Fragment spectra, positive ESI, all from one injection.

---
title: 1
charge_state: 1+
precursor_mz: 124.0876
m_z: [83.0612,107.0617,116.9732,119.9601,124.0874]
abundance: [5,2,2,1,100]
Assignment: The ion is C6H10N3+. Observed at 487 s.

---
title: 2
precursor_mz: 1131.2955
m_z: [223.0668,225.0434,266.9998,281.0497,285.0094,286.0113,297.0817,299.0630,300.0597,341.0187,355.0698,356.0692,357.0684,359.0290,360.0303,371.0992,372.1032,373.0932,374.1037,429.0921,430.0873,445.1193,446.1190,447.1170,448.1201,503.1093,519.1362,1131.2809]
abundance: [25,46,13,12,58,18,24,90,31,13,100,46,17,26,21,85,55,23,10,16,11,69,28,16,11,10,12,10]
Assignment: No confident match or formula. Observed at 525 s.

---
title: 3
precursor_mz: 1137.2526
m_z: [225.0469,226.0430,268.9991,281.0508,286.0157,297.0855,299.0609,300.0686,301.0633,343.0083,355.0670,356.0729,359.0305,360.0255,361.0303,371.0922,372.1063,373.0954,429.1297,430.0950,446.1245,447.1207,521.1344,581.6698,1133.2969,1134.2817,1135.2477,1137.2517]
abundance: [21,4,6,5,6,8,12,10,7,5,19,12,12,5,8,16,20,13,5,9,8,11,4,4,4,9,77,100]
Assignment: Unknown. Observed at 519 s.

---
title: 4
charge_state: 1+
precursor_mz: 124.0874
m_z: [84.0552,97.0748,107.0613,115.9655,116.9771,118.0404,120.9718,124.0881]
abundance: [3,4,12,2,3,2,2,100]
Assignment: Peaks explained: 107.0613 C6H7N2+, 97.0748 C5H9N2+, 84.0552 C3H6N3+. Ion C6H10N3+, likely [M+H]+ of C6H9N3; structure open. Observed at 480 s.
Structure candidates for C6H9N3 [M+H]+, most likely first: benzene-1,3,5-triamine, Nc1cc(N)cc(N)c1 (0.44); benzene-1,2,4-triamine, Nc1ccc(N)c(N)c1 (0.08); 3H-azepine-4,5-diamine, NC1=C(N)CC=NC=C1 (0.06); something else (0.42)

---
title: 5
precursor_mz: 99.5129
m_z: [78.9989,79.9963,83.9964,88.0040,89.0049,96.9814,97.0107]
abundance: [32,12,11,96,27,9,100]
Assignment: Unknown. Observed at 446 s.

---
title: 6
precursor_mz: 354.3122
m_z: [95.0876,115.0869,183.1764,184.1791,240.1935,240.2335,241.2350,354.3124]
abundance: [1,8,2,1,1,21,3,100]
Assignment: Not annotated. Observed at 205 s.

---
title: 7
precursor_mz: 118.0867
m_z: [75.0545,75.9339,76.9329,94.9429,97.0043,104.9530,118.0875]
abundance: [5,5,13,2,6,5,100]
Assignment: Not annotated. Observed at 493 s.

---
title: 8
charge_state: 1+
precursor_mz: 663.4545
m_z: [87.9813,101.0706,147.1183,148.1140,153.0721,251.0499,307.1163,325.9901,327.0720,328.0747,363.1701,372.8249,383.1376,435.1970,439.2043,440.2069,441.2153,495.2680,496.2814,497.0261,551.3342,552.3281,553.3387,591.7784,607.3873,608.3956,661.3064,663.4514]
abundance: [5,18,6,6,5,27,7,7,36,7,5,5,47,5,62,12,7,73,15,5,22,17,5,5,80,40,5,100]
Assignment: Neutral losses: C4H8 (butene) to 607.3873. Tentative: Tris(2,4-di-tert-butylphenyl)phosphate (C42H63O4P, [M+H]+), c1(C(C)(C)C)cc(C(C)(C)C)ccc1OP(=O)(Oc1ccc(C(C)(C)C)cc1C(C)(C)C)Oc1ccc(C(C)(C)C)cc1C(C)(C)C, or a close isomer. (Organic phosphoric acids and derivatives). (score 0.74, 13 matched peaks). Observed at 574 s.

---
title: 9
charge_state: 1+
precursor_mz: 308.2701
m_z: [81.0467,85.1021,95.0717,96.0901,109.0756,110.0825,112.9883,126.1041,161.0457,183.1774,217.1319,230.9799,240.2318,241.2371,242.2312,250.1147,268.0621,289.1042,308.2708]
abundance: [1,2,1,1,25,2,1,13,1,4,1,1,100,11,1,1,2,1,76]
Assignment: Ion C18H34N3O+, likely [M+H]+ of C18H33N3O; structure open. Class: Fatty Acyls. Observed at 293 s.
Structure candidates for C18H33N3O [M+H]+, most likely first: CCCCCCCCCCCC(=O)NCCCn1cccn1 (in silico) (0.15); N-(3-imidazol-1-ylpropyl)dodecanamide, CCCCCCCCCCCC(=O)NCCCn1ccnc1 (0.08); something else (0.77)

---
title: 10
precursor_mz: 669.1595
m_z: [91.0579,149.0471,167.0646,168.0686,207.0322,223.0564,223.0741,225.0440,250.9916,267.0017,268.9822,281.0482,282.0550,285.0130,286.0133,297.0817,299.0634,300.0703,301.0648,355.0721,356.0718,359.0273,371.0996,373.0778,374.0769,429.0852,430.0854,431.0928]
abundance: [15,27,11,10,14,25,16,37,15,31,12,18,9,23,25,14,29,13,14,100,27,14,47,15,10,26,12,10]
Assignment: Not annotated. Observed at 531 s.

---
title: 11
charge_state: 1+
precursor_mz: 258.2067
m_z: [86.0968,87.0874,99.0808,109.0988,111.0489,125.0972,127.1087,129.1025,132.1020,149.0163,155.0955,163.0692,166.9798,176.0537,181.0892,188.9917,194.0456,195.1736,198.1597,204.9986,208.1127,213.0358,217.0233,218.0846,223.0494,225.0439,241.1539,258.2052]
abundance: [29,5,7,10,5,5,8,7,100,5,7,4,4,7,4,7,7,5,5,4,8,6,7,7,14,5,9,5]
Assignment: Fragments: 132.1020 C6H14NO2+, 99.0808 C6H11O+, 86.0968 C5H12N+. Ion C14H28NO3+, likely [M+H]+ of C14H27NO3; structure open. Class: Carboxylic acids and derivatives. Observed at 224 s.

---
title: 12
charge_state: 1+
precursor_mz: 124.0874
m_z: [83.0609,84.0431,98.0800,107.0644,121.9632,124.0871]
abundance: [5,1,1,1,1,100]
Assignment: The ion is C6H10N3+. Observed at 560 s.

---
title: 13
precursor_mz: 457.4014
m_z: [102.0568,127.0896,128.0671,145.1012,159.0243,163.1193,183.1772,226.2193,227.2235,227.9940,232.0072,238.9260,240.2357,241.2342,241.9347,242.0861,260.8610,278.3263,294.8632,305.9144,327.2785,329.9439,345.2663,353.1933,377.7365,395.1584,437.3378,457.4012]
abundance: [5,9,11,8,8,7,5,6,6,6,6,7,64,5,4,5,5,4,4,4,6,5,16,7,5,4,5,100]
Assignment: Not annotated. Observed at 360 s.

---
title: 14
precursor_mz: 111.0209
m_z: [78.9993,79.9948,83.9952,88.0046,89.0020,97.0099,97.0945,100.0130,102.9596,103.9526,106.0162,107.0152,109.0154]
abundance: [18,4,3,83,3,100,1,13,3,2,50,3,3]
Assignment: Unknown. Observed at 478 s.

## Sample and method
Species named by the depositors: Homo sapiens
Mass spectrometer: maXis
Extract: SPE, 100% methanol elution
Strain: Clostridium sp. HGF2
Material: culture supernatant
Medium: tryptic soy broth
Setting: anaerobic
Method: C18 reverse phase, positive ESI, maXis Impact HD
Project: HMP cultures full set
